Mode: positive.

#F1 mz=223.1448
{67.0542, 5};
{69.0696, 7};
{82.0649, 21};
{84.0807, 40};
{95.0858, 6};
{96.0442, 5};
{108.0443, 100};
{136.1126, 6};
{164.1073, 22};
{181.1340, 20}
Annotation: The ion is C12H19N2O2+. Observed at 1.8 min.
Fragment ions: 67.0542 = C5H7+ | 69.0696 = C5H9+ | 82.0649 = C5H8N+ | 84.0807 = C5H10N+ | 95.0858 = C7H11+ | 96.0442 = C5H6NO+ | 108.0443 = C6H6NO+ | 136.1126 = C9H14N+ loss of C3H5NO2 | 164.1073 = C10H14NO+ loss of C2H5NO | 181.1340 = C10H17N2O+ loss of C2H2O

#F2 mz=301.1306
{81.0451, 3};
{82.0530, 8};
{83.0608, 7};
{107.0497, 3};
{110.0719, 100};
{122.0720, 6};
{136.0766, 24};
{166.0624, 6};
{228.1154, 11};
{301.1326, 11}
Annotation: Likely formula C15H16N4O3 ([M+H]+, ion C15H17N4O3+). Class: Carboxylic acids and derivatives. Observed at 1.2 min.
Fragment ions: 83.0608 = C4H7N2+ | 110.0719 = C5H8N3+ | 122.0720 = C6H8N3+ | 301.1326 = C15H17N4O3+ (precursor)
Structure candidates, most likely first: O=C1NC(Cc2cnc[nH]2)C(=O)NC1Cc1ccc(O)cc1 as [M+H]+ (in silico) (0.19) | YH dipeptide, NC(Cc1ccc(O)cc1)C(=O)NC(Cc1cnc[nH]1)C(=O)O as [M+H-H2O]+ (0.05) | not listed (0.76)

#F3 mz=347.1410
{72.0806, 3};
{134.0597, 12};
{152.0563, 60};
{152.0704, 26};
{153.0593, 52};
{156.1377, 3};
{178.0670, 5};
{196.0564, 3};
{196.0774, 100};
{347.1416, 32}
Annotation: No confident match or formula. Observed at 0.9 min.

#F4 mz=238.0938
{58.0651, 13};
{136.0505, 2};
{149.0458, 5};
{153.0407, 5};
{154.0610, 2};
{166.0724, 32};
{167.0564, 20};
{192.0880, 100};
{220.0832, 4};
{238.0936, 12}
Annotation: Likely formula C9H11N5O3 ([M+H]+, ion C9H12N5O3+). Observed at 1.3 min.
Fragment ions: 58.0651 = C3H8N+ | 149.0458 = C6H5N4O+ loss of C3H7NO2 | 153.0407 = C5H5N4O2+ loss of C4H7NO | 166.0724 = C6H8N5O+ loss of C3H4O2 | 167.0564 = C6H7N4O2+ loss of C3H5NO | 192.0880 = C8H10N5O+ loss of CH2O2 | 238.0936 = C9H12N5O3+ (precursor)

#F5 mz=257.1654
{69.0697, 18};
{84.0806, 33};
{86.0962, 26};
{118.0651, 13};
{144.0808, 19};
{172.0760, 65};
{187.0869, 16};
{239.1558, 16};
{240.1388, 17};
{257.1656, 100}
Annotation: The ion is C16H21N2O+. Observed at 1.8 min.
Fragment ions: 69.0697 = C5H9+ | 84.0806 = C5H10N+ | 86.0962 = C5H12N+ | 118.0651 = C8H8N+ | 144.0808 = C10H10N+ | 172.0760 = C11H10NO+ loss of C5H11N | 187.0869 = C11H11N2O+ loss of C5H10 | 240.1388 = C16H18NO+ loss of NH3 | 257.1656 = C16H21N2O+ (precursor)

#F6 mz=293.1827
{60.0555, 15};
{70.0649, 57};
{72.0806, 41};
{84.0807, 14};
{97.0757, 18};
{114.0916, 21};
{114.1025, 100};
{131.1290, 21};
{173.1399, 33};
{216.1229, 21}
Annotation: Likely formula C11H24N4O5 ([M+H]+, ion C11H25N4O5+). Class: Organooxygen compounds. Observed at 0.7 min.
Fragment ions: 70.0649 = C4H8N+ | 72.0806 = C4H10N+ | 84.0807 = C5H10N+ | 97.0757 = C5H9N2+ | 114.0916 = C6H12NO+ | 114.1025 = C5H12N3+ | 131.1290 = C5H15N4+ | 173.1399 = C7H17N4O+ | 216.1229 = C10H18NO4+ loss of CH7N3O
Structure candidates for C11H24N4O5 [M+H]+, most likely first: NC(N)=NCCCCNCC(=O)C(O)C(O)C(O)CO (in silico) (0.10) | NC(N)=NCCCCNC(C=O)C(O)C(O)C(O)CO (in silico) (0.05) | NC(N)=NCCCCNCC1(O)OCC(O)C(O)C1O (in silico) (0.03) | not listed (0.82)

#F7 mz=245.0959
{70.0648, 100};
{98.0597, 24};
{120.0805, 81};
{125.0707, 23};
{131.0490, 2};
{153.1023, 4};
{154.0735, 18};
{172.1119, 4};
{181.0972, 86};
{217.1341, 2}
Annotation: Likely formula C10H16N2O3S ([M+H]+, ion C10H17N2O3S+). Class: Carboxylic acids and derivatives. Observed at 1.7 min.
Fragment ions: 70.0648 = C4H8N+ | 98.0597 = C5H8NO+ | 120.0805 = C8H10N+ | 125.0707 = C6H9N2O+ | 153.1023 = C8H13N2O+ loss of C2H4O2S | 154.0735 = C7H10N2O2+• | 181.0972 = C9H13N2O2+ loss of CH4OS
Structure candidates for C10H16N2O3S [M+H]+, most likely first: Cyclo(L-Pro-OMet), C[S+]([O-])CCC1NC(=O)C2CCCN2C1=O (0.55) | not listed (0.45)

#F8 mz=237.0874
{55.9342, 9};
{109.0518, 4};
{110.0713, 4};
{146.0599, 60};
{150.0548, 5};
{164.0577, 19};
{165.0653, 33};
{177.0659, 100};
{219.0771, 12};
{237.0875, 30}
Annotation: The ion is C11H13N2O4+. Observed at 1.2 min.
Fragment ions: 146.0599 = C9H8NO+ loss of C2H5NO3 | 150.0548 = C8H8NO2+ loss of C3H5NO2 | 164.0577 = C8H8N2O2+• | 165.0653 = C8H9N2O2+ loss of C3H4O2 | 177.0659 = C9H9N2O2+ loss of C2H4O2 | 219.0771 = C11H11N2O3+ loss of H2O | 237.0875 = C11H13N2O4+ (precursor)

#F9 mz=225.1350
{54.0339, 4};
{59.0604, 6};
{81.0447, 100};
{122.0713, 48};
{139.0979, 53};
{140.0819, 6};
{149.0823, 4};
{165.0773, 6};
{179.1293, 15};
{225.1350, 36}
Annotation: Likely formula C10H16N4O2 ([M+H]+, ion C10H17N4O2+). Class: Diazines. Observed at 1.2 min.
Fragment ions: 59.0604 = C2H7N2+ | 81.0447 = C4H5N2+ | 122.0713 = C6H8N3+ | 139.0979 = C6H11N4+ loss of C4H6O2 | 140.0819 = C6H10N3O+ loss of C4H7NO | 165.0773 = C7H9N4O+ loss of C3H8O | 179.1293 = C9H15N4+ loss of CH2O2 | 225.1350 = C10H17N4O2+ (precursor)
Structure candidates for C10H16N4O2 [M+H]+, most likely first: CCC(O)C(=O)NCc1cnc(C)nc1N (in silico) (0.15) | not listed (0.85)

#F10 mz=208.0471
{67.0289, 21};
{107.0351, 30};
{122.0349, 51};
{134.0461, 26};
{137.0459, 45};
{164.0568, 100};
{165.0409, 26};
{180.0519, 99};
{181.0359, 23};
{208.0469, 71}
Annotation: Likely formula C7H5N5O3 ([M+H]+, ion C7H6N5O3+). Observed at 1.2 min.
Fragment ions: 67.0289 = C3H3N2+ | 107.0351 = C4H3N4+ | 122.0349 = C5H4N3O+ loss of C2H2N2O2 | 134.0461 = C5H4N5+ loss of C2H2O3 | 137.0459 = C5H5N4O+ loss of C2HNO2 | 164.0568 = C6H6N5O+ loss of CO2 | 165.0409 = C6H5N4O2+ loss of HNCO | 180.0519 = C6H6N5O2+ loss of CO | 181.0359 = C6H5N4O3+ loss of HCN | 208.0469 = C7H6N5O3+ (precursor)
Structure candidates for C7H5N5O3 [M+H]+, most likely first: Pterin-6-carboxylic acid, N=c1nc(O)c2nc(C(=O)O)cnc2[nH]1 (0.23) | not listed (0.77)

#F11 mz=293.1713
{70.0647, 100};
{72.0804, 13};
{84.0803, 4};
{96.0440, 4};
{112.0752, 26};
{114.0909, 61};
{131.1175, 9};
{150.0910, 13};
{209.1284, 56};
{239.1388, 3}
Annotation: Likely formula C12H24N2O6 ([M+H]+, ion C12H25N2O6+). Class: Organooxygen compounds. Observed at 0.8 min.
Fragment ions: 70.0647 = C4H8N+ | 72.0804 = C4H10N+ | 96.0440 = C5H6NO+ | 112.0752 = C6H10NO+ | 114.0909 = C6H12NO+ | 131.1175 = C6H15N2O+ | 150.0910 = C9H12NO+ | 209.1284 = C11H17N2O2+ loss of CH8O4
Structure candidates for C12H24N2O6 [M+H]+, most likely first: CC(=O)NCCCCNCC(=O)C(O)C(O)C(O)CO (in silico) (0.16) | not listed (0.84)

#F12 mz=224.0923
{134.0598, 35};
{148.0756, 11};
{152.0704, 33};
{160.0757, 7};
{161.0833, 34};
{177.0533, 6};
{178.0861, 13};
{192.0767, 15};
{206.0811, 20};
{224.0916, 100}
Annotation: The ion is C11H14NO4+. Observed at 1.2 min.
Fragment ions: 134.0598 = C8H8NO+ loss of C3H6O3 | 148.0756 = C9H10NO+ loss of C2H4O3 | 152.0704 = C8H10NO2+ loss of C3H4O2 | 160.0757 = C10H10NO+ loss of CH2O2 + H2O | 161.0833 = C10H11NO+• | 178.0861 = C10H12NO2+ loss of CH2O2 | 206.0811 = C11H12NO3+ loss of H2O | 224.0916 = C11H14NO4+ (precursor)

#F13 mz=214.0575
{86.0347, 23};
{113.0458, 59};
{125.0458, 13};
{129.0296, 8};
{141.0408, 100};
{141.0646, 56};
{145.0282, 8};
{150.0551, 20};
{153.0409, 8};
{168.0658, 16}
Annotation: Likely formula C6H7N5O4 ([M+H]+, ion C6H8N5O4+). Observed at 1.1 min.
Fragment ions: 125.0458 = C4H5N4O+ loss of C2H3NO3 | 129.0296 = C4H5N2O3+ loss of C2H3N3O | 141.0408 = C4H5N4O2+ loss of C2H3NO2 | 153.0409 = C5H5N4O2+ loss of CH3NO2

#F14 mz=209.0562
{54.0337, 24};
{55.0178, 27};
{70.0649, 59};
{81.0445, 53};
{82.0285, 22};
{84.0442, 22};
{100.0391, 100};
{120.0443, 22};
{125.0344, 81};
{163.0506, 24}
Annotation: The ion is C9H9N2O4+. Observed at 1.1 min.
Fragment ions: 54.0337 = C3H4N+ | 55.0178 = C3H3O+ | 81.0445 = C4H5N2+ | 82.0285 = C4H4NO+ | 84.0442 = C4H6NO+ | 100.0391 = C4H6NO2+ | 120.0443 = C7H6NO+ loss of C2H3NO3 | 125.0344 = C5H5N2O2+ loss of C4H4O2 | 163.0506 = C8H7N2O2+ loss of CH2O2

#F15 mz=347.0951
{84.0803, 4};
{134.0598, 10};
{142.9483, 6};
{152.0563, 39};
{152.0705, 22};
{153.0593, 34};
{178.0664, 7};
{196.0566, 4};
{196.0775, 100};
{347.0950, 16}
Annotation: Unassigned. Observed at 0.9 min.

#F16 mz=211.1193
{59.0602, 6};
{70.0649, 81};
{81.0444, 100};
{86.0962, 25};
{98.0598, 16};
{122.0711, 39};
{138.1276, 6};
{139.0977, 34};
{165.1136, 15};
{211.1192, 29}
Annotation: Likely formula C9H14N4O2 ([M+H]+, ion C9H15N4O2+). Observed at 1.1 min.
Fragment ions: 59.0602 = C2H7N2+ | 70.0649 = C4H8N+ | 81.0444 = C4H5N2+ | 86.0962 = C5H12N+ | 98.0598 = C5H8NO+ | 122.0711 = C6H8N3+ loss of C3H7NO2 | 139.0977 = C6H11N4+ loss of C3H4O2 | 165.1136 = C8H13N4+ loss of CH2O2 | 211.1192 = C9H15N4O2+ (precursor)
Structure candidates for C9H14N4O2 [M+H]+, most likely first: Cc1ncc(CNC(=O)C(C)O)c(N)n1 (in silico) (0.09) | Cc1ncc(CN(C=O)CCO)c(N)n1 (0.04) | not listed (0.87)

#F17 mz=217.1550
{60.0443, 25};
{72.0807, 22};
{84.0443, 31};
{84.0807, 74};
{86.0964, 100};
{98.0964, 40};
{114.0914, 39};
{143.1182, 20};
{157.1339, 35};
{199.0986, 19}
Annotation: Likely formula C10H20N2O3 ([M+H]+, ion C10H21N2O3+). Observed at 1.1 min.
Fragment ions: 60.0443 = C2H6NO+ | 72.0807 = C4H10N+ | 84.0443 = C4H6NO+ | 84.0807 = C5H10N+ | 86.0964 = C5H12N+ | 98.0964 = C6H12N+ | 114.0914 = C6H12NO+ | 143.1182 = C7H15N2O+ loss of C3H6O2 | 157.1339 = C8H17N2O+ loss of C2H4O2

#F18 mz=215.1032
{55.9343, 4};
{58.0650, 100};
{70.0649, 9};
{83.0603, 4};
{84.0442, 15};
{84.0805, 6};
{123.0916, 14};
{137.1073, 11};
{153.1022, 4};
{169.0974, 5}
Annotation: The ion is C9H15N2O4+. Class: Carboxylic acids and derivatives. Possibly formed in the source. Observed at 1.1 min.
Fragment ions: 58.0650 = C3H8N+ | 70.0649 = C4H8N+ | 84.0442 = C4H6NO+ | 84.0805 = C5H10N+ | 123.0916 = C7H11N2+ loss of C2H4O4 | 137.1073 = C8H13N2+ loss of CH2O4 | 153.1022 = C8H13N2O+ loss of CH2O3 | 169.0974 = C8H13N2O2+ loss of CH2O2

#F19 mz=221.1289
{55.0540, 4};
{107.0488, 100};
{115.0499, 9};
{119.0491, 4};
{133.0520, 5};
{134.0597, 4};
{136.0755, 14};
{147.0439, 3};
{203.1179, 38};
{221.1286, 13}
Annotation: Likely formula C12H16N2O2 ([M+H]+, ion C12H17N2O2+). Observed at 1.7 min.
Fragment ions: 107.0488 = C7H7O+ | 115.0499 = C4H7N2O2+ | 134.0597 = C8H8NO+ loss of C4H9NO | 136.0755 = C8H10NO+ loss of C4H7NO | 203.1179 = C12H15N2O+ loss of H2O | 221.1286 = C12H17N2O2+ (precursor)

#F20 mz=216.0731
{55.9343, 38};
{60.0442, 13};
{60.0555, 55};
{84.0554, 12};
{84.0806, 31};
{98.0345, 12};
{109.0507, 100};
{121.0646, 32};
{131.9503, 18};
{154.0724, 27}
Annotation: Likely formula C6H9N5O4 ([M+H]+, ion C6H10N5O4+). Observed at 0.9 min.
Fragment ions: 60.0442 = C2H6NO+ | 84.0554 = C3H6N3+ | 98.0345 = C3H4N3O+ | 109.0507 = C4H5N4+ | 154.0724 = C5H8N5O+ loss of CH2O3

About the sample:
Sample origin: Escherichia coli
MS platform: Orbitrap ID-X
Run details: method: Orbitrap ID-X LC-MS/MS; extract: butanol
Study: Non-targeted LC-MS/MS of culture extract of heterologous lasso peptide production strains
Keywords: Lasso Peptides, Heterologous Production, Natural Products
